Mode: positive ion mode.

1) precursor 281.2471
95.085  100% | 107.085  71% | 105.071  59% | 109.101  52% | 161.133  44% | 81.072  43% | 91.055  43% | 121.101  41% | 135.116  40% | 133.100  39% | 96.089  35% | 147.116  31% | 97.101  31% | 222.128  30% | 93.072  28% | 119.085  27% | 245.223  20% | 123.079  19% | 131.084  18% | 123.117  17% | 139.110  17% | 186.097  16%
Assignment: The ion is C18H33O2+. Class: Fatty Acyls. Estimated probability 1.00. Observed at 6.7 min.
Assigned peaks: 91.055 C7H7+; 95.085 C7H11+; 97.101 C7H13+; 105.071 C8H9+; 107.085 C8H11+; 109.101 C8H13+; 119.085 C9H11+; 121.101 C9H13+; 123.079 C8H11O+; 123.117 C9H15+; 131.084 C10H11+; 133.100 C10H13+; 135.116 C10H15+; 147.116 C11H15+

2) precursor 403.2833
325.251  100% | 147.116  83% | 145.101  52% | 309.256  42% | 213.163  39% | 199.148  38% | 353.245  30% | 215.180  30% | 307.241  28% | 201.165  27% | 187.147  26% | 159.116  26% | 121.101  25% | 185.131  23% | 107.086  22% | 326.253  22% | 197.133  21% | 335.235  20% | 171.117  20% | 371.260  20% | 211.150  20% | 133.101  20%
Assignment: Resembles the [M+H-H2O]+ spectrum of 3-alpha-7-beta-12-keto (CC(CCC(=O)O)C1CCC2C3C(O)CC4CC(O)CCC4(C)C3CC(=O)C12C, m/z 389.2686); the precursor differs by +CH2. That gives C25H39O4+. The scaffold is a hypothesis. Observed at 6.8 min.
Assigned peaks: 107.086 C8H11+; 121.101 C9H13+; 133.101 C10H13+; 145.101 C11H13+; 147.116 C11H15+; 159.116 C12H15+; 171.117 C13H15+; 185.131 C14H17+; 187.147 C14H19+; 197.133 C15H17+; 199.148 C15H19+; 201.165 C15H21+; 213.163 C16H21+; 215.180 C16H23+; 307.241 C23H31+ (C2H8O4 lost); 325.251 C23H33O+ (C2H6O3 lost); 335.235 C24H31O+ (CH8O3 lost); 353.245 C24H33O2+ (CH6O2 lost); 371.260 C24H35O3+ (CH4O lost)

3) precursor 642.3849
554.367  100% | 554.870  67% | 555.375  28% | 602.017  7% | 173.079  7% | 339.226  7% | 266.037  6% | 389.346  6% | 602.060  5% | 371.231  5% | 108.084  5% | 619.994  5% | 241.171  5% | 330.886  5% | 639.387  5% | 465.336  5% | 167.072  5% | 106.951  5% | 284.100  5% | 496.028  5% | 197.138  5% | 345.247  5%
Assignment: Unknown. Observed at 6.9 min.

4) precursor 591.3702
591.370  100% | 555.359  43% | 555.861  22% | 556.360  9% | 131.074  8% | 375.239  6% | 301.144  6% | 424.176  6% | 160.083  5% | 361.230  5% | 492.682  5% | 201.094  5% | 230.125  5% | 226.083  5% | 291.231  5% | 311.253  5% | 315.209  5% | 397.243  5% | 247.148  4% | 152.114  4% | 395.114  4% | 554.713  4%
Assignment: Unknown. Observed at 7.2 min.

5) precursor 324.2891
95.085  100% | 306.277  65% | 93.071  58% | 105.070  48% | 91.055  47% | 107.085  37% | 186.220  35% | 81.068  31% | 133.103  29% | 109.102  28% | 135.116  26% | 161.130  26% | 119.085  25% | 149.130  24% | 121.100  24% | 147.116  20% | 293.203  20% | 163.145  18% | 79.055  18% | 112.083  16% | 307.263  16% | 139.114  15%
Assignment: The ion is C20H38NO2+. Estimated probability 0.99. Observed at 7.2 min.
Assigned peaks: 79.055 C6H7+; 91.055 C7H7+; 93.071 C7H9+; 95.085 C7H11+; 105.070 C8H9+; 107.085 C8H11+; 109.102 C8H13+; 119.085 C9H11+; 121.100 C9H13+; 135.116 C10H15+; 147.116 C11H15+; 306.277 C20H36NO+ (H2O lost); 307.263 C20H35O2+ (NH3 lost)

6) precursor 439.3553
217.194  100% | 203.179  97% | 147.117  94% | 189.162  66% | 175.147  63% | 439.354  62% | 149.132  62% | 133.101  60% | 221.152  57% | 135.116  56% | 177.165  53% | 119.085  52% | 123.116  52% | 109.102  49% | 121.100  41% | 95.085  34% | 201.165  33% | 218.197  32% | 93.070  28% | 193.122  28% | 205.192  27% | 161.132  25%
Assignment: The ion is C30H47O2+. Class: Prenol lipids. Estimated probability 0.98. Observed at 8.2 min.
Assigned peaks: 93.070 C7H9+; 95.085 C7H11+; 109.102 C8H13+; 119.085 C9H11+; 121.100 C9H13+; 123.116 C9H15+; 133.101 C10H13+; 135.116 C10H15+; 147.117 C11H15+; 149.132 C11H17+; 161.132 C12H17+; 175.147 C13H19+; 193.122 C12H17O2+; 201.165 C15H21+; 203.179 C15H23+; 217.194 C16H25+; 221.152 C14H21O2+; 439.354 C30H47O2+ precursor

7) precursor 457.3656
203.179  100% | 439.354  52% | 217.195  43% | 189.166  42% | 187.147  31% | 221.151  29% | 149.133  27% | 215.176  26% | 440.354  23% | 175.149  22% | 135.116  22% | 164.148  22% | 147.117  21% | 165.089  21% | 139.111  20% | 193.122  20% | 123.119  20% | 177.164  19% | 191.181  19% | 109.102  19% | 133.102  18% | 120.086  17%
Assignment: The ion is C30H49O3+. Estimated probability 0.96. Observed at 8.2 min.
Assigned peaks: 109.102 C8H13+; 133.102 C10H13+; 135.116 C10H15+; 139.111 C9H15O+; 147.117 C11H15+; 149.133 C11H17+; 175.149 C13H19+; 177.164 C13H21+; 187.147 C14H19+; 193.122 C12H17O2+; 203.179 C15H23+; 217.195 C16H25+; 439.354 C30H47O2+ (H2O lost)

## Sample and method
Species: Mus musculus
MS platform: maXis
Study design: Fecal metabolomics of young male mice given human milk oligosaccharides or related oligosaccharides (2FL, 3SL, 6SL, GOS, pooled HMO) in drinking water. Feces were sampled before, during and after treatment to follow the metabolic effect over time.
Time: day of treatment: d7
Treatment stage: Treatment
Treatment: 3SL in drinking water
Material: feces
Method: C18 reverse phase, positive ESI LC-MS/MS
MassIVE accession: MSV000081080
